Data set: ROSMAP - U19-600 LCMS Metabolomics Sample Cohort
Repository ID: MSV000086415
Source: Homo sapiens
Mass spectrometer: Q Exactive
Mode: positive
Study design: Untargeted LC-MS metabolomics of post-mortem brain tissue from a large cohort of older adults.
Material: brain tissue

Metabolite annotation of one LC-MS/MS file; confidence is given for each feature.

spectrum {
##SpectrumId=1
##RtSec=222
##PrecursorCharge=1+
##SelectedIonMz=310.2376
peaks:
> 55.0551 7 [C4H7+],
> 67.0550 6 [C5H7+],
> 81.0705 11 [C6H9+],
> 83.0861 8 [C6H11+],
> 95.0497 5 [C6H7O+],
> 95.0861 7 [C7H11+],
> 99.0808 6 [C6H11O+],
> 105.0339 11 [C7H5O+],
> 105.0704 8 [C8H9+],
> 107.0860 11 [C8H11+],
> 109.1016 10 [C8H13+],
> 111.0806 6 [C7H11O+],
> 119.0860 6 [C9H11+],
> 121.1015 8 [C9H13+],
> 123.0807 6 [C8H11O+],
> 125.0962 11 [C8H13O+],
> 131.0855 6 [C10H11+],
> 133.1012 5 [C10H13+],
> 145.0493 22,
> 149.0597 100 [C9H9O2+],
> 150.0629 5,
> 163.1115 7 [C11H15O+],
> 170.1177 8 [C9H16NO2+],
> 203.0656 8,
> 275.2005 22 [C18H27O2+],
> 277.2160 7,
> 292.2270 10 [C18H30NO2+],
> 293.2111 22 [C18H29O3+]
}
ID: Composition C18H32NO3+; not identified further.

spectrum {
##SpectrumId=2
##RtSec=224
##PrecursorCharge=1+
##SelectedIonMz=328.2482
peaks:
> 67.0550 22 [C5H7+],
> 71.0862 14 [C5H11+],
> 81.0341 8 [C5H5O+],
> 81.0705 8 [C6H9+],
> 83.0861 12 [C6H11+],
> 91.0547 8 [C7H7+],
> 93.0704 10 [C7H9+],
> 95.0496 7 [C6H7O+],
> 95.0859 20 [C7H11+],
> 99.0809 13 [C6H11O+],
> 109.1016 75 [C8H13+],
> 119.0857 13 [C9H11+],
> 121.1014 10 [C9H13+],
> 125.0963 13 [C8H13O+],
> 133.1013 8 [C10H13+],
> 147.1169 10 [C11H15+],
> 151.1115 15 [C10H15O+],
> 155.1067 57 [C9H15O2+],
> 170.1176 9 [C9H16NO2+],
> 172.1332 100 [C9H18NO2+],
> 173.1174 68 [C9H17O3+],
> 174.1209 7,
> 193.1223 22,
> 275.2003 27 [C18H27O2+],
> 292.2270 33 [C18H30NO2+],
> 293.2111 43 [C18H29O3+],
> 293.2299 11,
> 294.2141 9
}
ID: Composition C18H34NO4+; not identified further.

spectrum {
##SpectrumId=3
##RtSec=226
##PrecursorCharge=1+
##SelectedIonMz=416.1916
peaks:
> 89.0602 15 [C4H9O2+],
> 99.0445 7 [C5H7O2+],
> 105.0338 7 [C7H5O+],
> 145.0495 4,
> 149.0598 100 [C9H9O2+],
> 150.0630 14,
> 154.1228 4,
> 171.1489 3,
> 189.0758 7 [C8H13O5+],
> 193.0859 9 [C11H13O3+],
> 233.1021 7 [C10H17O6+],
> 293.1014 3
}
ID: Ion C19H30NO9+, likely [M+NH4]+ of C19H26O9; structure open. Class: Benzene and substituted derivatives.
Possible structures for C19H26O9 [M+NH4]+ (probability): O=C(CCC(=O)OCCOCCOC(=O)c1ccccc1)OCCOCCO (in silico): 21%; other: 79%

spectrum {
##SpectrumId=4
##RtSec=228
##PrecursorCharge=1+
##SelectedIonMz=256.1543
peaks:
> 59.0499 4 [C3H7O+],
> 105.0339 44 [C7H5O+],
> 106.0372 4,
> 163.0753 100 [C10H11O2+],
> 164.0787 14
}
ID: Ion C13H22NO4+, likely [M+NH4]+ of C13H18O4; structure open. Class: Benzene and substituted derivatives.
Possible structures for C13H18O4 [M+NH4]+ (probability): 1-(2-hydroxypropoxy)propan-2-yl benzoate, CC(O)COCC(C)OC(=O)c1ccccc1: 13%; 1-(1-hydroxypropan-2-yloxy)propan-2-yl benzoate, CC(CO)OCC(C)OC(=O)c1ccccc1: 10%; 2-(2-hydroxypropoxy)propyl benzoate, CC(O)COC(C)COC(=O)c1ccccc1: 4%; 2-(1-hydroxypropan-2-yloxy)propyl benzoate, CC(CO)OC(C)COC(=O)c1ccccc1: 3%; other: 70%

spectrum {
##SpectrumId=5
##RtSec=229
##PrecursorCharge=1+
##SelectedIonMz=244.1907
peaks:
> 55.0551 4 [C4H7+],
> 67.0549 3,
> 69.0706 4,
> 81.0705 10 [C6H9+],
> 83.0862 10 [C6H11+],
> 93.0704 5 [C7H9+],
> 95.0860 7 [C7H11+],
> 97.0652 3,
> 97.1017 6 [C7H13+],
> 100.0762 3,
> 107.0859 8 [C8H11+],
> 121.1014 7 [C9H13+],
> 138.1278 3,
> 163.1481 15 [C12H19+],
> 173.1327 6 [C13H17+],
> 180.1747 30 [C12H22N+],
> 181.1589 6 [C12H21O+],
> 181.1782 4,
> 198.1852 7 [C12H24NO+],
> 208.1696 15 [C13H22NO+],
> 226.1802 100 [C13H24NO2+],
> 226.2165 5,
> 227.1644 3,
> 227.1836 15
}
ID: Ion C13H26NO3+, likely [M+H]+ of C13H25NO3; structure open. Class: Fatty Acyls.
Possible structures for C13H25NO3 [M+H]+ (probability): 13-amino-13-oxotridecanoic acid, NC(=O)CCCCCCCCCCCC(=O)O (in silico): 21%; other: 79%
